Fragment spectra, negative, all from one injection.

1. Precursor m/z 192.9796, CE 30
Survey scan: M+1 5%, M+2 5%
+ (<5%): 62.9672, 90.9318, 134.8636, 185.0686 | ++ (5-20%): 80.9636 [HO3S-], 111.0069 [C5H3O3- loss of H2O3S] | +++ (20-50%): 192.9796 [precursor] | ++++ (>50%): 113.0227 [C5H5O3- loss of SO3]
Annotation: Ion formula probably C5H5O6S-. Elutes at 73 s.

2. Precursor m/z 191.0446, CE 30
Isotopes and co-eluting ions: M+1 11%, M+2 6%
+ (<5%): 65.0129, 65.9969 [C3NO-] | ++ (5-20%): 85.0278, 102.9470, 111.0069 [C5H3O3- loss of C4H4N2], 164.0337 [C8H6NO3- loss of HCN] | +++ (20-50%): 148.0391 [C8H6NO2- loss of HNCO], 176.0210 | ++++ (>50%): 151.0257 [C7H5NO3-•], 191.0438 [precursor]
Annotation: Best formula C9H8N2O3 as [M-H]-; not identified further. Elutes at 83 s.

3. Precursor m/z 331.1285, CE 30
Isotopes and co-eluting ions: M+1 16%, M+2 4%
++ (5-20%): 110.0229 [C5H4NO2-], 134.0597 [C8H8NO-], 202.0853 [C12H12NO2-], 245.0903 [C13H13N2O3- loss of C4H6O2], 281.0918 [C16H13N2O3- loss of CH6O2] | +++ (20-50%): 73.0278 [C3H5O2-], 227.0814 [C13H11N2O2-], 288.1228 [C16H18NO4- loss of HNCO] | ++++ (>50%): 239.0815 [C14H11N2O2- loss of C3H8O3], 313.1180 [C17H17N2O4- loss of H2O]
Annotation: Ion formula probably C17H19N2O5-. This ion alone may not settle the call. Elutes at 89 s.

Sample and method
Source: Homo sapiens
MS platform: Thermo Q Exactive Plus Orbitrap
Sample: time: time point 3; method: HILIC, negative mode; material: jejunum lumen supernatant; factor: Time point 3
Title: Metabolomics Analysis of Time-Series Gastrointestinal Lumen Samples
